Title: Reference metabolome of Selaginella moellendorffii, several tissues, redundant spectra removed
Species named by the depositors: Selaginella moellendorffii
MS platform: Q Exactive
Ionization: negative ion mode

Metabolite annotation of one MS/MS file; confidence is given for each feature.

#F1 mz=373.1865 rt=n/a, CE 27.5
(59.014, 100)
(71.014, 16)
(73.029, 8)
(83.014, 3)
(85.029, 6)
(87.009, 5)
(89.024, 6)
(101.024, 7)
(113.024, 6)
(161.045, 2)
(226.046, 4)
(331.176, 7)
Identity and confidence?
Likely formula C18H30O8 ([M-H]-, ion C18H29O8-).
Peak assignments: 331.176 = C16H27O7- (loss of C2H2O); 113.024 = C5H5O3-; 101.024 = C4H5O3-; 89.024 = C3H5O3-; 87.009 = C3H3O3-; 85.029 = C4H5O2-; 73.029 = C3H5O2-; 71.014 = C3H3O2-; 59.014 = C2H3O2-

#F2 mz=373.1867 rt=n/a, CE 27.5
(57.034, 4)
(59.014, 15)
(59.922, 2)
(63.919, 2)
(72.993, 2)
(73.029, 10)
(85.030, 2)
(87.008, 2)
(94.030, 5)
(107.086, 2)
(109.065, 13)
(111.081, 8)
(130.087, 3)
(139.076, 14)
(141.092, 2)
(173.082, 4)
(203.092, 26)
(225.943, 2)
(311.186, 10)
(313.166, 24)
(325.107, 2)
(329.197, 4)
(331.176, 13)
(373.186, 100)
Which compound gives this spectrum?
Ion formula C18H29O8-; adduct and structure open.
Peak assignments: 373.186 = precursor; 331.176 = C16H27O7- (loss of C2H2O); 329.197 = C17H29O6- (loss of CO2); 313.166 = C16H25O6- (loss of C2H4O2); 311.186 = C17H27O5- (loss of CH2O3); 203.092 = C9H15O5-; 173.082 = C8H13O4-; 141.092 = C8H13O2-; 139.076 = C8H11O2-; 111.081 = C7H11O-; 109.065 = C7H9O-; 107.086 = C8H11-; 87.008 = C3H3O3-; 85.030 = C4H5O2-; 73.029 = C3H5O2-; 72.993 = C2HO3-; 59.014 = C2H3O2-; 57.034 = C3H5O-

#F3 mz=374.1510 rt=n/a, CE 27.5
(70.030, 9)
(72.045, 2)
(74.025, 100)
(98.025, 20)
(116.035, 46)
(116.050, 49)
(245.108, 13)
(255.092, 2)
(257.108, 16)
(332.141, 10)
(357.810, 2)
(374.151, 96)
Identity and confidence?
Likely formula C22H21N3O3 ([M-H]-, ion C22H20N3O3-).
Possible structures for C22H21N3O3 [M-H]- (probability): CC(=O)NC(Cc1c(Cc2c[nH]c3ccccc23)[nH]c2ccccc12)C(=O)O (in silico), p=21%; something else, p=79%
Peak assignments: 374.151 = precursor; 332.141 = C20H18N3O2- (loss of C2H2O); 257.108 = C18H13N2-; 245.108 = C17H13N2-; 116.050 = C8H6N-; 116.035 = C4H6NO3-; 98.025 = C4H4NO2-; 74.025 = C2H4NO2-; 70.030 = C3H4NO-

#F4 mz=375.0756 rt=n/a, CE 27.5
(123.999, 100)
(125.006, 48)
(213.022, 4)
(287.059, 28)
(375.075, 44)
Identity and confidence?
Level 4: C15H20O9S | [M-H]-.
Peak assignments: 375.075 = precursor; 287.059 = C12H15O6S- (loss of C3H4O3); 213.022 = C9H9O4S-; 125.006 = C6H5OS-; 123.999 = C6H4OS-•

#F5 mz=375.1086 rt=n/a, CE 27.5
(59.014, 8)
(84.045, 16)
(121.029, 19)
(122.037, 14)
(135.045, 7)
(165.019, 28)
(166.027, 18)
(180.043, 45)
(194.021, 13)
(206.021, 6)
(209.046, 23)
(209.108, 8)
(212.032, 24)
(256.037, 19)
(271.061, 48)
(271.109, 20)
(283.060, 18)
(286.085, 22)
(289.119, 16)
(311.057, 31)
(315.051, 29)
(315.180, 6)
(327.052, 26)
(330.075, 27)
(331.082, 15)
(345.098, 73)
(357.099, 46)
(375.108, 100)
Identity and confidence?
Likely formula C19H20O8 ([M-H]-, ion C19H19O8-).
Possible structures for C19H20O8 [M-H]- (probability): COc1cc(C2Oc3c(OC)cc(C(=O)O)cc3C2CO)cc(OC)c1O (in silico), p=13%; COC(=O)c1cc(OC)c2c(c1)OC(c1ccc(O)c(OC)c1)C(CO)O2, p=4%; something else, p=83%
Peak assignments: 375.108 = precursor; 357.099 = C19H17O7- (loss of H2O); 345.098 = C18H17O7- (loss of CH2O); 331.082 = C17H15O7- (loss of C2H4O); 330.075 = C17H14O7-•; 327.052 = C17H11O7- (loss of C2H8O); 315.051 = C16H11O7- (loss of C3H8O); 311.057 = C17H11O6- (loss of C2H8O2); 286.085 = C16H14O5-•; 271.061 = C15H11O5-; 212.032 = C9H8O6-•; 209.046 = C10H9O5-; 180.043 = C9H8O4-•; 166.027 = C8H6O4-•; 165.019 = C8H5O4-; 135.045 = C8H7O2-; 122.037 = C7H6O2-•; 121.029 = C7H5O2-; 59.014 = C2H3O2-

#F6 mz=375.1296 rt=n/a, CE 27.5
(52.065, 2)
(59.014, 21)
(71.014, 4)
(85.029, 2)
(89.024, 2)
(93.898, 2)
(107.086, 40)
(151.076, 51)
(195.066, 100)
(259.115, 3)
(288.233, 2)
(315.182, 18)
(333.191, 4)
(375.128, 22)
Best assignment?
Likely formula C16H24O10 ([M-H]-, ion C16H23O10-).
Peak assignments: 375.128 = precursor; 195.066 = C10H11O4-; 151.076 = C9H11O2-; 107.086 = C8H11-; 71.014 = C3H3O2-; 59.014 = C2H3O2-

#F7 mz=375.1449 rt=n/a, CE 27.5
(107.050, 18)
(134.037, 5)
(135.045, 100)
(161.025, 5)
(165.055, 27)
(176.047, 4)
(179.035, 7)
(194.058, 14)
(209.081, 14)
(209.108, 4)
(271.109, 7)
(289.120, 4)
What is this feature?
Likely formula C20H24O7 ([M-H]-, ion C20H23O7-).
Possible structures for C20H24O7 [M-H]- (probability): COc1cc(C=CCO)cc(OC)c1OC(CO)C(O)c1ccc(O)cc1 (in silico), p=20%; COc1cc(C(OC)C(O)COC(=O)CCc2ccc(O)cc2)ccc1O, p=4%; something else, p=76%
Peak assignments: 209.081 = C11H13O4-; 194.058 = C10H10O4-•; 179.035 = C9H7O4-; 165.055 = C9H9O3-; 161.025 = C9H5O3-; 135.045 = C8H7O2-; 107.050 = C7H7O-

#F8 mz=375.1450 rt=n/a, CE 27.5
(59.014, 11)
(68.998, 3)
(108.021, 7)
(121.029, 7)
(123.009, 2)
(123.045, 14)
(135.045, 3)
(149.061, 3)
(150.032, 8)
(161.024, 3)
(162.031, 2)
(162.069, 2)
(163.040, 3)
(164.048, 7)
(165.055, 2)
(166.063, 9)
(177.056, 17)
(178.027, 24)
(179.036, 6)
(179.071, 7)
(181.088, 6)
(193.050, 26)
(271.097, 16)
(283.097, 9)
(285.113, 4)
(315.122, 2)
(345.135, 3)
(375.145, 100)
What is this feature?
Ion formula C20H23O7-; adduct and structure open.
Peak assignments: 375.145 = precursor; 345.135 = C19H21O6- (loss of CH2O); 285.113 = C17H17O4- (loss of C3H6O3); 283.097 = C17H15O4- (loss of C3H8O3); 193.050 = C10H9O4-; 181.088 = C10H13O3-; 179.071 = C10H11O3-; 179.036 = C9H7O4-; 178.027 = C9H6O4-•; 177.056 = C10H9O3-; 166.063 = C9H10O3-•; 165.055 = C9H9O3-; 164.048 = C9H8O3-•; 163.040 = C9H7O3-; 150.032 = C8H6O3-•; 149.061 = C9H9O2-; 135.045 = C8H7O2-; 123.045 = C7H7O2-; 121.029 = C7H5O2-; 108.021 = C6H4O2-•; 68.998 = C3HO2-; 59.014 = C2H3O2-

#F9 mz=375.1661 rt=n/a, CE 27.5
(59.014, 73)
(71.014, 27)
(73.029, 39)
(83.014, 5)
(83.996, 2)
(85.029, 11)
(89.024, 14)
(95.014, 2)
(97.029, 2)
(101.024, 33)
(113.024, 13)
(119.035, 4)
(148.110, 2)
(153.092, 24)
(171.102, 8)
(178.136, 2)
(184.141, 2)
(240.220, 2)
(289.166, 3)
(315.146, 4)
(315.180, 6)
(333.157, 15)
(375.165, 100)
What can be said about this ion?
Ion formula C17H27O9-; adduct and structure open.
Peak assignments: 375.165 = precursor; 333.157 = C15H25O8- (loss of C2H2O); 315.146 = C15H23O7- (loss of C2H4O2); 289.166 = C14H25O6- (loss of C3H2O3); 171.102 = C9H15O3-; 153.092 = C9H13O2-; 119.035 = C4H7O4-; 113.024 = C5H5O3-; 101.024 = C4H5O3-; 89.024 = C3H5O3-; 85.029 = C4H5O2-; 83.014 = C4H3O2-; 73.029 = C3H5O2-; 71.014 = C3H3O2-; 59.014 = C2H3O2-

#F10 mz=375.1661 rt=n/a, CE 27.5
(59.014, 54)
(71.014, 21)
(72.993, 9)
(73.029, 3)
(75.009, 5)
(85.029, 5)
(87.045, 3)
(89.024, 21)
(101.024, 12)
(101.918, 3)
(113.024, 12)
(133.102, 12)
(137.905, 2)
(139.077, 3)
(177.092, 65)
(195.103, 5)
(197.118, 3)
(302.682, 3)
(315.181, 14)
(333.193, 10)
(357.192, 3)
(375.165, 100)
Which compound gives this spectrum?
Likely formula C17H28O9 ([M-H]-, ion C17H27O9-).
Possible structures for C17H28O9 [M-H]- (probability): O=C(O)CC1CCC(O)C1CC=CCOC1OC(CO)C(O)C(O)C1O, p=9%; O=C(O)CCCC(=O)CCC=CCCOC1OC(CO)C(O)C(O)C1O, p=4%; something else, p=87%
Peak assignments: 375.165 = precursor; 197.118 = C11H17O3-; 195.103 = C11H15O3-; 177.092 = C11H13O2-; 139.077 = C8H11O2-; 133.102 = C10H13-; 113.024 = C5H5O3-; 101.024 = C4H5O3-; 89.024 = C3H5O3-; 87.045 = C4H7O2-; 85.029 = C4H5O2-; 75.009 = C2H3O3-; 73.029 = C3H5O2-; 72.993 = C2HO3-; 71.014 = C3H3O2-; 59.014 = C2H3O2-

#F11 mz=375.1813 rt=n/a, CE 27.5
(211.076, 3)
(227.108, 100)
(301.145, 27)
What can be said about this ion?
Ion formula C21H27O6-; adduct and structure open.
Peak assignments: 301.145 = C18H21O4- (loss of C3H6O2); 227.108 = C15H15O2-

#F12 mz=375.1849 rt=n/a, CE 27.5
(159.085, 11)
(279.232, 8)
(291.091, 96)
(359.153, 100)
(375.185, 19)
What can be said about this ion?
Formula C18H32O6S ([M-H]-), rings plus double bonds: 3. No structure assigned.
Peak assignments: 375.185 = precursor; 359.153 = C17H27O6S- (loss of CH4); 291.091 = C12H19O6S- (loss of C6H12); 159.085 = C8H15OS-

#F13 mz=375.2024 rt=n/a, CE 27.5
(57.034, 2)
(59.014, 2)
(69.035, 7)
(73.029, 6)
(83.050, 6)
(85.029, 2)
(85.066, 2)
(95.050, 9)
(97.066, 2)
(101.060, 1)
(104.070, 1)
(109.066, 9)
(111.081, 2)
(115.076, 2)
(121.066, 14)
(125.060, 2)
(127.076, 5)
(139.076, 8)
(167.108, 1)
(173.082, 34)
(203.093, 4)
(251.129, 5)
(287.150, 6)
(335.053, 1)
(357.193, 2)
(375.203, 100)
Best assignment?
Likely formula C18H32O8 ([M-H]-, ion C18H31O8-).
Peak assignments: 375.203 = precursor; 357.193 = C18H29O7- (loss of H2O); 287.150 = C14H23O6- (loss of C4H8O2); 203.093 = C9H15O5-; 173.082 = C8H13O4-; 167.108 = C10H15O2-; 139.076 = C8H11O2-; 127.076 = C7H11O2-; 125.060 = C7H9O2-; 121.066 = C8H9O-; 115.076 = C6H11O2-; 111.081 = C7H11O-; 109.066 = C7H9O-; 97.066 = C6H9O-; 95.050 = C6H7O-; 85.066 = C5H9O-; 85.029 = C4H5O2-; 83.050 = C5H7O-; 73.029 = C3H5O2-; 69.035 = C4H5O-; 59.014 = C2H3O2-; 57.034 = C3H5O-

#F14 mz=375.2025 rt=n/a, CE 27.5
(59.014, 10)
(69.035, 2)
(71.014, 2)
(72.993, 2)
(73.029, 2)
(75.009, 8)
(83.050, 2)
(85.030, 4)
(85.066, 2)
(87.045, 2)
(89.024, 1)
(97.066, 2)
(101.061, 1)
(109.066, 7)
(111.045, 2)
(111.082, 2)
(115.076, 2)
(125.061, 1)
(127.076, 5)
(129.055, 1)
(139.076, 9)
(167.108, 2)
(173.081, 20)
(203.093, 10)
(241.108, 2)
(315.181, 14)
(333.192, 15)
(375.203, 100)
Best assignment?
Ion formula C18H31O8-; adduct and structure open.
Peak assignments: 375.203 = precursor; 333.192 = C16H29O7- (loss of C2H2O); 315.181 = C16H27O6- (loss of C2H4O2); 241.108 = C12H17O5-; 203.093 = C9H15O5-; 173.081 = C8H13O4-; 167.108 = C10H15O2-; 139.076 = C8H11O2-; 129.055 = C6H9O3-; 127.076 = C7H11O2-; 125.061 = C7H9O2-; 115.076 = C6H11O2-; 111.082 = C7H11O-; 111.045 = C6H7O2-; 109.066 = C7H9O-; 101.061 = C5H9O2-; 97.066 = C6H9O-; 89.024 = C3H5O3-; 87.045 = C4H7O2-; 85.066 = C5H9O-; 85.030 = C4H5O2-; 83.050 = C5H7O-; 75.009 = C2H3O3-; 73.029 = C3H5O2-; 72.993 = C2HO3-; 71.014 = C3H3O2-; 69.035 = C4H5O-; 59.014 = C2H3O2-

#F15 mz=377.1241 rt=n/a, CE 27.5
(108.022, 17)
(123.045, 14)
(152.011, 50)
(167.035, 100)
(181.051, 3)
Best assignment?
Likely formula C19H22O8 ([M-H]-, ion C19H21O8-).
Peak assignments: 167.035 = C8H7O4-; 152.011 = C7H4O4-•; 123.045 = C7H7O2-; 108.022 = C6H4O2-•

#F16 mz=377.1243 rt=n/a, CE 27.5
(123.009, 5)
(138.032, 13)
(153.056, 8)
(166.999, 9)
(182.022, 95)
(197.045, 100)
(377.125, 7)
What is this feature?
Likely formula C19H22O8 ([M-H]-, ion C19H21O8-). Class: Benzene and substituted derivatives.
Possible structures for C19H22O8 [M-H]- (probability): COc1cc(CC(CO)Oc2c(OC)cc(C(=O)O)cc2OC)ccc1O (in silico), p=8%; COC(=O)c1cc(O)c(OCC(O)c2cccc(OC)c2OC)c(OC)c1, p=5%; something else, p=87%
Peak assignments: 377.125 = precursor; 197.045 = C9H9O5-; 182.022 = C8H6O5-•; 153.056 = C8H9O3-; 138.032 = C7H6O3-•

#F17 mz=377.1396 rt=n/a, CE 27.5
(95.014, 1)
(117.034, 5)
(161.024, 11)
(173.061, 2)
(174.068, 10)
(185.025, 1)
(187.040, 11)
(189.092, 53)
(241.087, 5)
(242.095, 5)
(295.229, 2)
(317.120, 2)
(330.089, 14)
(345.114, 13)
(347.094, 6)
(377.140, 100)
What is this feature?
Ion formula C23H21O5-; adduct and structure open.
Peak assignments: 377.140 = precursor; 347.094 = C21H15O5- (loss of C2H6); 345.114 = C22H17O4- (loss of CH4O); 330.089 = C21H14O4-•; 241.087 = C15H13O3-; 189.092 = C12H13O2-; 187.040 = C11H7O3-; 174.068 = C11H10O2-•; 161.024 = C9H5O3-; 117.034 = C8H5O-

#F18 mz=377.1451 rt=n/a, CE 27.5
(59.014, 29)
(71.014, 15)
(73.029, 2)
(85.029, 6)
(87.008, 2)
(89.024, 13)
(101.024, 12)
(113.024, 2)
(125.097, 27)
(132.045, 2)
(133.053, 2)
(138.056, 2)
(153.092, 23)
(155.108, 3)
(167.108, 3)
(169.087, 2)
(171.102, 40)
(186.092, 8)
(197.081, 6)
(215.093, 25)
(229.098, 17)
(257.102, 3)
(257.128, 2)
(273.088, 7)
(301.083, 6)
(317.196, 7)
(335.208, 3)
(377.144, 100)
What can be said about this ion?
Likely formula C16H26O10 ([M-H]-, ion C16H25O10-).
Peak assignments: 377.144 = precursor; 215.093 = C10H15O5-; 171.102 = C9H15O3-; 169.087 = C9H13O3-; 167.108 = C10H15O2-; 155.108 = C9H15O2-; 153.092 = C9H13O2-; 125.097 = C8H13O-; 113.024 = C5H5O3-; 101.024 = C4H5O3-; 89.024 = C3H5O3-; 87.008 = C3H3O3-; 85.029 = C4H5O2-; 73.029 = C3H5O2-; 71.014 = C3H3O2-; 59.014 = C2H3O2-

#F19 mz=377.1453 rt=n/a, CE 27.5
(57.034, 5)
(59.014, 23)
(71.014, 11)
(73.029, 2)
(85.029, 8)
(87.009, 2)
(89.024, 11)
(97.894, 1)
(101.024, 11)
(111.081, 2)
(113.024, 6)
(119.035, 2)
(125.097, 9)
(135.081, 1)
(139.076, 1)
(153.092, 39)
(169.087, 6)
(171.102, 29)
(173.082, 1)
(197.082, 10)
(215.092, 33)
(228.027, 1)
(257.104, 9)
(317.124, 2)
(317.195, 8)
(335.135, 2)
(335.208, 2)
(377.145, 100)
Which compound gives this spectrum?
Likely formula C16H26O10 ([M-H]-, ion C16H25O10-).
Peak assignments: 377.145 = precursor; 335.135 = C14H23O9- (loss of C2H2O); 257.104 = C12H17O6-; 215.092 = C10H15O5-; 197.082 = C10H13O4-; 171.102 = C9H15O3-; 169.087 = C9H13O3-; 153.092 = C9H13O2-; 125.097 = C8H13O-; 119.035 = C4H7O4-; 113.024 = C5H5O3-; 111.081 = C7H11O-; 101.024 = C4H5O3-; 89.024 = C3H5O3-; 87.009 = C3H3O3-; 85.029 = C4H5O2-; 73.029 = C3H5O2-; 71.014 = C3H3O2-; 59.014 = C2H3O2-; 57.034 = C3H5O-

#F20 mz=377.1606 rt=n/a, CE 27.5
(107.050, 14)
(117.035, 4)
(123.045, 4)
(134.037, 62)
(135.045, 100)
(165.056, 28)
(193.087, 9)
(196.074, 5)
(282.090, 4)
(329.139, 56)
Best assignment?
Likely formula C20H26O7 ([M-H]-, ion C20H25O7-).
Possible structures for C20H26O7 [M-H]- (probability): COc1cc(CCCO)cc(OC)c1OC(CO)C(O)c1ccc(O)cc1 (in silico), p=16%; something else, p=84%
Peak assignments: 329.139 = C19H21O5- (loss of CH4O2); 193.087 = C11H13O3-; 165.056 = C9H9O3-; 135.045 = C8H7O2-; 134.037 = C8H6O2-•; 107.050 = C7H7O-

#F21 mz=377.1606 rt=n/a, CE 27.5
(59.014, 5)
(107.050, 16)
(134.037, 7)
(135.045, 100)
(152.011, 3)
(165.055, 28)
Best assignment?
Likely formula C20H26O7 ([M-H]-, ion C20H25O7-).
Possible structures for C20H26O7 [M-H]- (probability): COc1cc(CCCO)cc(OC)c1OC(CO)C(O)c1ccc(O)cc1 (in silico), p=16%; something else, p=84%
Peak assignments: 165.055 = C9H9O3-; 135.045 = C8H7O2-; 107.050 = C7H7O-; 59.014 = C2H3O2-

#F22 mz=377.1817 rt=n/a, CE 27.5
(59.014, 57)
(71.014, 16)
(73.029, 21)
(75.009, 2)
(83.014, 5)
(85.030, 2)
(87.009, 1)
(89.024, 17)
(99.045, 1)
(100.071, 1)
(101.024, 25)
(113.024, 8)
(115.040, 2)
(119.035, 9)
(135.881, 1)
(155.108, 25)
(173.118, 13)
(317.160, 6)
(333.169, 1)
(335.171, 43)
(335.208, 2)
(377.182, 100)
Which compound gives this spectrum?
Ion formula C17H29O9-; adduct and structure open. Class: Fatty Acyls.
Peak assignments: 377.182 = precursor; 335.171 = C15H27O8- (loss of C2H2O); 317.160 = C15H25O7- (loss of C2H4O2); 173.118 = C9H17O3-; 155.108 = C9H15O2-; 119.035 = C4H7O4-; 113.024 = C5H5O3-; 101.024 = C4H5O3-; 89.024 = C3H5O3-; 83.014 = C4H3O2-; 73.029 = C3H5O2-; 71.014 = C3H3O2-; 59.014 = C2H3O2-
